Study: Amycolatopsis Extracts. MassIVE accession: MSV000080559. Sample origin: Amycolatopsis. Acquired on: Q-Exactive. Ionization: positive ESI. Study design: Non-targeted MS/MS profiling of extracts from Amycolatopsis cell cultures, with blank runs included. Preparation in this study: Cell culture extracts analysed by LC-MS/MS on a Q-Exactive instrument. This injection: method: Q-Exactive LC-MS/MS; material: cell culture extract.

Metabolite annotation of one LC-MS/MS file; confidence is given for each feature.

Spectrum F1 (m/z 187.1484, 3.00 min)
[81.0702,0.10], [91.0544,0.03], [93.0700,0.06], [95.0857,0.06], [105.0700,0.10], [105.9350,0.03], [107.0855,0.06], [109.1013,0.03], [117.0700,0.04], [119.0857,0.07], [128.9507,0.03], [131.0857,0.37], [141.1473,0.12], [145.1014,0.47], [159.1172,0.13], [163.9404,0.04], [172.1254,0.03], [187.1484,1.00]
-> Ion formula C14H19+; adduct and structure open.
Peak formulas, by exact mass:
81.0702 = C6H9+ loss of C8H10
91.0544 = C7H7+ loss of C7H12
93.0700 = C7H9+ loss of C7H10
95.0857 = C7H11+ loss of C7H8
105.0700 = C8H9+ loss of C6H10
107.0855 = C8H11+ loss of C6H8
109.1013 = C8H13+ loss of C6H6
117.0700 = C9H9+ loss of C5H10
119.0857 = C9H11+ loss of C5H8
131.0857 = C10H11+ loss of C4H8
145.1014 = C11H13+ loss of C3H6
159.1172 = C12H15+ loss of C2H4
187.1484 = C14H19+ precursor

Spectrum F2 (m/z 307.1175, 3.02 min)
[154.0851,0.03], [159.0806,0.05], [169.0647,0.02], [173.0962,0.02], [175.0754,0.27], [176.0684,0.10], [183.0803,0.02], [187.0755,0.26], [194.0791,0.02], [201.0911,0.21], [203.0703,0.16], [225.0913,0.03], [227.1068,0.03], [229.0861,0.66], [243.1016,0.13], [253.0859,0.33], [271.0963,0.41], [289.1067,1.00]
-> Ion C16H19O6+, likely [M+H]+ of C16H18O6; structure open.
Candidates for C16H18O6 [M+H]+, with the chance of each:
Fogacin, CC1OC(CC(=O)O)Cc2cc3c(c(O)c21)C(=O)CCC3O (11%)
none of these (89%)
Peak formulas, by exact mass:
159.0806 = C11H11O+ loss of C5H8O5
175.0754 = C11H11O2+ loss of C5H8O4
187.0755 = C12H11O2+ loss of C4H8O4
201.0911 = C13H13O2+ loss of C3H6O4
203.0703 = C12H11O3+ loss of C4H8O3
229.0861 = C14H13O3+ loss of C2H6O3
243.1016 = C15H15O3+ loss of CH2O2 + H2O
253.0859 = C16H13O3+ loss of 3 H2O
271.0963 = C16H15O4+ loss of 2 H2O
289.1067 = C16H17O5+ loss of H2O

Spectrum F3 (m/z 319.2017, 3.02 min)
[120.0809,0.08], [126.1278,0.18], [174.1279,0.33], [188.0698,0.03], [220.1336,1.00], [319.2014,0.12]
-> Tentative composition C18H27N2O3+.
Peak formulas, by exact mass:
120.0809 = C8H10N+ loss of C10H17NO3
126.1278 = C8H16N+ loss of C10H11NO3
174.1279 = C12H16N+ loss of C6H11NO3
220.1336 = C13H18NO2+ loss of C5H9NO
319.2014 = C18H27N2O3+ precursor

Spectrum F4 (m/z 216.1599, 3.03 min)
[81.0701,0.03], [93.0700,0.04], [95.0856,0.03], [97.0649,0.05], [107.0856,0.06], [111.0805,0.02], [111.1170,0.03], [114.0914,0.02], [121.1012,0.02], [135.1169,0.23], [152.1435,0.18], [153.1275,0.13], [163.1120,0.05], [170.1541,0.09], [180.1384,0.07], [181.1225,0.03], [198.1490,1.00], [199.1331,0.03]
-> Ion formula C11H22NO3+; adduct and structure open.
Peak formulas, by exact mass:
93.0700 = C7H9+ loss of C4H13NO3
97.0649 = C6H9O+ loss of C5H13NO2
107.0856 = C8H11+ loss of C3H11NO3
135.1169 = C10H15+ loss of CH7NO3
152.1435 = C10H18N+ loss of CH2O2 + H2O
153.1275 = C10H17O+ loss of CH5NO2
163.1120 = C11H15O+ loss of 2 H2O + NH3
170.1541 = C10H20NO+ loss of CH2O2
180.1384 = C11H18NO+ loss of 2 H2O
198.1490 = C11H20NO2+ loss of H2O

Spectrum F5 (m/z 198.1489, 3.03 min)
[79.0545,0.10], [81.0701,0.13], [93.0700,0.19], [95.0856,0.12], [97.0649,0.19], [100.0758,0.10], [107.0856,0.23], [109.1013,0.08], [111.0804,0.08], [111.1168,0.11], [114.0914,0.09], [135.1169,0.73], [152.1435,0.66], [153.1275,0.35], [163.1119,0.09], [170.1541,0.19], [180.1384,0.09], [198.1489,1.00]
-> Ion formula C11H20NO2+; adduct and structure open.
Peak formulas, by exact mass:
79.0545 = C6H7+ loss of C5H13NO2
81.0701 = C6H9+ loss of C5H11NO2
93.0700 = C7H9+ loss of C4H11NO2
95.0856 = C7H11+ loss of C4H9NO2
97.0649 = C6H9O+ loss of C5H11NO
100.0758 = C5H10NO+ loss of C6H10O
107.0856 = C8H11+ loss of C3H9NO2
109.1013 = C8H13+ loss of C3H7NO2
111.0804 = C7H11O+ loss of C4H9NO
111.1168 = C8H15+ loss of C3H5NO2
114.0914 = C6H12NO+ loss of C5H8O
135.1169 = C10H15+ loss of CH5NO2
152.1435 = C10H18N+ loss of CH2O2
153.1275 = C10H17O+ loss of CH3NO
163.1119 = C11H15O+ loss of H2O + NH3
170.1541 = C10H20NO+ loss of CO
180.1384 = C11H18NO+ loss of H2O
198.1489 = C11H20NO2+ precursor

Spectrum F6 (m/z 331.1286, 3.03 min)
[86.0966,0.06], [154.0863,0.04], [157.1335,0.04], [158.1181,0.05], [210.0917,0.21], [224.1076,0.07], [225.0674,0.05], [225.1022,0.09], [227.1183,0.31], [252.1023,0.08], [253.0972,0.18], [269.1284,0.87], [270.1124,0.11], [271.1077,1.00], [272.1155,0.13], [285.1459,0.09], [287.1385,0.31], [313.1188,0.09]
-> Ion C17H19N2O5+, likely [M+H]+ of C17H18N2O5; structure open.
Peak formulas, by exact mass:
86.0966 = C5H12N+
154.0863 = C8H12NO2+ loss of C9H7NO3
210.0917 = C14H12NO+ loss of C3H7NO4
224.1076 = C15H14NO+ loss of C2H5NO4
225.1022 = C14H13N2O+ loss of C3H6O4
227.1183 = C14H15N2O+ loss of C3H4O4
252.1023 = C16H14NO2+ loss of CH5NO3
253.0972 = C15H13N2O2+ loss of C2H6O3
269.1284 = C16H17N2O2+ loss of CH2O3
270.1124 = C16H16NO3+ loss of CH3NO2
271.1077 = C15H15N2O3+ loss of C2H4O2
272.1155 = C15H16N2O3+•
287.1385 = C16H19N2O3+ loss of CO2
313.1188 = C17H17N2O4+ loss of H2O

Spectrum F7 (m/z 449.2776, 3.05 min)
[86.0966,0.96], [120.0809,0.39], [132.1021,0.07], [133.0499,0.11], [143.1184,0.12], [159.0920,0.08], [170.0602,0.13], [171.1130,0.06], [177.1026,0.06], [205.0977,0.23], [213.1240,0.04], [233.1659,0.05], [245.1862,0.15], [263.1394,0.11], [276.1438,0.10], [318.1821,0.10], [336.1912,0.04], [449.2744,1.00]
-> Ion C23H37N4O5+, likely [M+H]+ of C23H36N4O5; structure open. Likely class: Polypeptides.
Peak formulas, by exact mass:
86.0966 = C5H12N+
120.0809 = C8H10N+
132.1021 = C6H14NO2+
133.0499 = C5H9O4+
143.1184 = C7H15N2O+
159.0920 = C10H11N2+
170.0602 = C11H8NO+
171.1130 = C8H15N2O2+
177.1026 = C10H13N2O+
205.0977 = C11H13N2O2+
233.1659 = C14H21N2O+
245.1862 = C12H25N2O3+
263.1394 = C14H19N2O3+ loss of C9H18N2O2
318.1821 = C17H24N3O3+ loss of C6H13NO2
449.2744 = C23H37N4O5+ precursor

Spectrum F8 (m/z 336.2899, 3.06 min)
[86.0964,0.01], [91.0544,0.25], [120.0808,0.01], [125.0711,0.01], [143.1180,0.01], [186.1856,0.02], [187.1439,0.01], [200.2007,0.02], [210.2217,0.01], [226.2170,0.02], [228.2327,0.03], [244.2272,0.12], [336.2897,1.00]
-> Ion C21H38NO2+, likely [M]+ of C21H38NO2; structure open. Likely class: Benzene and substituted derivatives.
Candidates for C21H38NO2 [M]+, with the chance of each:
C[N+](C)(CCCCCCCCCCC(O)CO)Cc1ccccc1 (in silico) (18%)
none of these (82%)
Peak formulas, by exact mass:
91.0544 = C7H7+
186.1856 = C11H24NO+ loss of C10H14O
200.2007 = C12H26NO+ loss of C9H12O
210.2217 = C14H28N+ loss of C7H10O2
226.2170 = C14H28NO+ loss of C7H10O
228.2327 = C14H30NO+ loss of C7H8O
244.2272 = C14H30NO2+ loss of C7H8
336.2897 = C21H38NO2+ precursor

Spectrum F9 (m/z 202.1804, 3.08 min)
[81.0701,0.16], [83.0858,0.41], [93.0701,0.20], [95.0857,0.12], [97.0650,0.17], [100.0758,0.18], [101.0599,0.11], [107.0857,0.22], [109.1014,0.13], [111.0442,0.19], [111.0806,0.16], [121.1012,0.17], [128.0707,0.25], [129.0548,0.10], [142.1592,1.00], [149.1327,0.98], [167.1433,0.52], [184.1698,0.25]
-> Ion formula C11H24NO2+; adduct and structure open.
Peak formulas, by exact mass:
81.0701 = C6H9+ loss of C5H15NO2
83.0858 = C6H11+ loss of C5H13NO2
93.0701 = C7H9+ loss of C4H15NO2
95.0857 = C7H11+ loss of C4H13NO2
97.0650 = C6H9O+ loss of C5H15NO
100.0758 = C5H10NO+ loss of C6H14O
101.0599 = C5H9O2+ loss of C6H15N
107.0857 = C8H11+ loss of C3H13NO2
109.1014 = C8H13+ loss of C3H11NO2
111.0806 = C7H11O+ loss of C4H13NO
121.1012 = C9H13+ loss of C2H11NO2
142.1592 = C9H20N+ loss of C2H4O2
149.1327 = C11H17+ loss of 2 H2O + NH3
167.1433 = C11H19O+ loss of H2O + NH3
184.1698 = C11H22NO+ loss of H2O

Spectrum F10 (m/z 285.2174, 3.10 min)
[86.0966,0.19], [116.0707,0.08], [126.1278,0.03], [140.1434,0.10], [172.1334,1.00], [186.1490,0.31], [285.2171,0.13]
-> Ion formula C15H29N2O3+; adduct and structure open.
Peak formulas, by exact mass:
86.0966 = C5H12N+ loss of C10H17NO3
116.0707 = C5H10NO2+ loss of C10H19NO
140.1434 = C9H18N+ loss of C6H11NO3
172.1334 = C9H18NO2+ loss of C6H11NO
186.1490 = C10H20NO2+ loss of C5H9NO
285.2171 = C15H29N2O3+ precursor

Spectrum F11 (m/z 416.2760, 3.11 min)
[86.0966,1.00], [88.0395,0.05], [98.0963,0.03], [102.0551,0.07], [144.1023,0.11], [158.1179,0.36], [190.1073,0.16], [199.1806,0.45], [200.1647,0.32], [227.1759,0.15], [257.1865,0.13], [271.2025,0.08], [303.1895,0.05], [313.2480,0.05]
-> Ion C20H38N3O6+, likely [M+H]+ of C20H37N3O6; structure open. Likely class: Polypeptides.
Peak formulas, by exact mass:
86.0966 = C5H12N+
88.0395 = C3H6NO2+
102.0551 = C4H8NO2+
144.1023 = C7H14NO2+
158.1179 = C8H16NO2+
190.1073 = C8H16NO4+
199.1806 = C11H23N2O+
200.1647 = C11H22NO2+
227.1759 = C12H23N2O2+ loss of C8H15NO4
257.1865 = C13H25N2O3+ loss of C7H13NO3
271.2025 = C14H27N2O3+ loss of C6H11NO3
313.2480 = C17H33N2O3+ loss of C3H5NO3

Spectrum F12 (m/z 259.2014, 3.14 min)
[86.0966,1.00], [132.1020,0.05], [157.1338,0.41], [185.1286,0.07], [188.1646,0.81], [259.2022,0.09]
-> Ion C13H27N2O3+, likely [M+H]+ of C13H26N2O3; structure open.
Peak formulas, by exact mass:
86.0966 = C5H12N+ loss of C8H15NO3
132.1020 = C6H14NO2+ loss of C7H13NO
157.1338 = C8H17N2O+ loss of C5H10O2
185.1286 = C9H17N2O2+ loss of C4H10O
188.1646 = C10H22NO2+ loss of C3H5NO
259.2022 = C13H27N2O3+ precursor

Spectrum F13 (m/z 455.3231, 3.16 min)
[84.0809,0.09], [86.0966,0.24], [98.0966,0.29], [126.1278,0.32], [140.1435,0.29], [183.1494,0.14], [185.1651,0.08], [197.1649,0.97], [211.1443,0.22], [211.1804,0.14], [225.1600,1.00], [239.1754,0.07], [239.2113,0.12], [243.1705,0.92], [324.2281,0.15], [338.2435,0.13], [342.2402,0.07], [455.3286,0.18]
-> Ion C23H43N4O5+, likely [M+H]+ of C23H42N4O5; structure open.
Peak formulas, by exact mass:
84.0809 = C5H10N+
86.0966 = C5H12N+
98.0966 = C6H12N+
126.1278 = C8H16N+
140.1435 = C9H18N+
183.1494 = C10H19N2O+
185.1651 = C10H21N2O+
197.1649 = C11H21N2O+
211.1443 = C11H19N2O2+
211.1804 = C12H23N2O+
225.1600 = C12H21N2O2+
239.1754 = C13H23N2O2+
239.2113 = C14H27N2O+
243.1705 = C12H23N2O3+
324.2281 = C17H30N3O3+ loss of C6H13NO2
338.2435 = C18H32N3O3+ loss of C5H11NO2
455.3286 = C23H43N4O5+ precursor

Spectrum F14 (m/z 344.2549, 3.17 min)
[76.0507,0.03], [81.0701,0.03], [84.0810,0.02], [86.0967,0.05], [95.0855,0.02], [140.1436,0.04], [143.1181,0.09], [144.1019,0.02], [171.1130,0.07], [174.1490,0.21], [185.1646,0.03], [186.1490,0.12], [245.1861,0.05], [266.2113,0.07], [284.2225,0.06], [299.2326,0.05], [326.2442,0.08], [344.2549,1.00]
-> Tentative composition C17H34N3O4+.
Peak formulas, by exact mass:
81.0701 = C6H9+
84.0810 = C5H10N+
86.0967 = C5H12N+
95.0855 = C7H11+
140.1436 = C9H18N+
143.1181 = C7H15N2O+
144.1019 = C7H14NO2+
171.1130 = C8H15N2O2+ loss of C9H19NO2
174.1490 = C9H20NO2+ loss of C8H14N2O2
185.1646 = C10H21N2O+ loss of C7H13NO3
186.1490 = C10H20NO2+ loss of C7H14N2O2
245.1861 = C12H25N2O3+ loss of C5H9NO
266.2113 = C16H28NO2+ loss of CH6N2O2
284.2225 = C16H30NO3+ loss of CH4N2O
299.2326 = C16H31N2O3+ loss of CH3NO
326.2442 = C17H32N3O3+ loss of H2O
344.2549 = C17H34N3O4+ precursor

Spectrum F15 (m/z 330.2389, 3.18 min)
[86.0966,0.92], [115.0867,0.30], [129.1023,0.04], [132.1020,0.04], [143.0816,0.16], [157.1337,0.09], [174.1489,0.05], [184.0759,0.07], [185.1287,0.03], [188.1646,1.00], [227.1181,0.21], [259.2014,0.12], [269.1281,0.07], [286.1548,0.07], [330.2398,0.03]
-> Ion C16H32N3O4+, likely [M+H]+ of C16H31N3O4; structure open.
Peak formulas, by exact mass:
86.0966 = C5H12N+
115.0867 = C5H11N2O+
129.1023 = C6H13N2O+
132.1020 = C6H14NO2+ loss of C10H18N2O2
143.0816 = C6H11N2O2+ loss of C10H21NO2
157.1337 = C8H17N2O+ loss of C8H15NO3
174.1489 = C9H20NO2+ loss of C7H12N2O2
188.1646 = C10H22NO2+ loss of C6H10N2O2
259.2014 = C13H27N2O3+ loss of C3H5NO
330.2398 = C16H32N3O4+ precursor

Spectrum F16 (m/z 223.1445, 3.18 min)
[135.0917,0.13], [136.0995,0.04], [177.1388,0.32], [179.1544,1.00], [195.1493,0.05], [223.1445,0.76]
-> Ion formula C12H19N2O2+; adduct and structure open.
Peak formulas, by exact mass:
135.0917 = C8H11N2+ loss of C4H8O2
177.1388 = C11H17N2+ loss of CH2O2
179.1544 = C11H19N2+ loss of CO2
195.1493 = C11H19N2O+ loss of CO
223.1445 = C12H19N2O2+ precursor

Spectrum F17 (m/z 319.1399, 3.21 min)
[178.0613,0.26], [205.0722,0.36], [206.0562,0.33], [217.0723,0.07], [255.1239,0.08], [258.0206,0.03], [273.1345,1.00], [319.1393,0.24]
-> Ion C15H19N4O4+, likely [M+H]+ of C15H18N4O4; structure open. Likely class: Carboxylic acids and derivatives.
Candidates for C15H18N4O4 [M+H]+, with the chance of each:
CCC(C)C(NC(=O)c1ccc2nc(C)[nH]c(=O)c2n1)C(=O)O (in silico) (15%)
none of these (85%)
Peak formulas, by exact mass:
178.0613 = C8H8N3O2+ loss of C7H11NO2
205.0722 = C9H9N4O2+ loss of C6H10O2
206.0562 = C9H8N3O3+ loss of C6H11NO
217.0723 = C10H9N4O2+ loss of C5H10O2
255.1239 = C14H15N4O+ loss of CH2O2 + H2O
273.1345 = C14H17N4O2+ loss of CH2O2
319.1393 = C15H19N4O4+ precursor

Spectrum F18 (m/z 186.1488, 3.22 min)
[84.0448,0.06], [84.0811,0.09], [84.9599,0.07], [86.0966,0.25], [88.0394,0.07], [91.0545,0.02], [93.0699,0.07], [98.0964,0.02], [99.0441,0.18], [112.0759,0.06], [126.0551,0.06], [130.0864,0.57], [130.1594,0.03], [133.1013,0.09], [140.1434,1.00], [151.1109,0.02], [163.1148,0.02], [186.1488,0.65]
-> Ion formula C10H20NO2+; adduct and structure open. Likely class: Carboxylic acids and derivatives.
Peak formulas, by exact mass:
84.0448 = C4H6NO+ loss of C6H14O
84.0811 = C5H10N+ loss of C5H10O2
86.0966 = C5H12N+ loss of C5H8O2
88.0394 = C3H6NO2+ loss of C7H14
93.0699 = C7H9+ loss of C3H11NO2
99.0441 = C5H7O2+ loss of C5H13N
112.0759 = C6H10NO+ loss of C4H10O
130.0864 = C6H12NO2+ loss of C4H8
133.1013 = C10H13+ loss of 2 H2O + NH3
140.1434 = C9H18N+ loss of CH2O2
186.1488 = C10H20NO2+ precursor

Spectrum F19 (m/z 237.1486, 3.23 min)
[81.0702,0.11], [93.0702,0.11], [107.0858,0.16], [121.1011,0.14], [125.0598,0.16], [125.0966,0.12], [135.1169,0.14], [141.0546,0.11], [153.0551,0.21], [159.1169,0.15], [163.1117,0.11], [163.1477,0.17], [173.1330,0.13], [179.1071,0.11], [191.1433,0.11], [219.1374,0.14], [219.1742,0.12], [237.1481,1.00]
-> Ion C14H21O3+, likely [M+H]+ of C14H20O3; structure open.
Peak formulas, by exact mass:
81.0702 = C6H9+ loss of C8H12O3
93.0702 = C7H9+ loss of C7H12O3
107.0858 = C8H11+ loss of C6H10O3
121.1011 = C9H13+ loss of C5H8O3
125.0598 = C7H9O2+ loss of C7H12O
125.0966 = C8H13O+ loss of C6H8O2
135.1169 = C10H15+ loss of C4H6O3
141.0546 = C7H9O3+ loss of C7H12
153.0551 = C8H9O3+ loss of C6H12
159.1169 = C12H15+ loss of C2H6O3
163.1117 = C11H15O+ loss of C3H6O2
163.1477 = C12H19+ loss of C2H2O3
173.1330 = C13H17+ loss of CH2O2 + H2O
179.1071 = C11H15O2+ loss of C3H6O
191.1433 = C13H19O+ loss of CH2O2
219.1374 = C14H19O2+ loss of H2O
237.1481 = C14H21O3+ precursor

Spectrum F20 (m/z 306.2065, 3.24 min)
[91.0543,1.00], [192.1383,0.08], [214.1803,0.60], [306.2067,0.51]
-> Ion C18H28NO3+, likely [M+H]+ of C18H27NO3; structure open.
Peak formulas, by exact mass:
91.0543 = C7H7+
192.1383 = C12H18NO+ loss of C6H10O2
214.1803 = C12H24NO2+ loss of C6H4O
306.2067 = C18H28NO3+ precursor
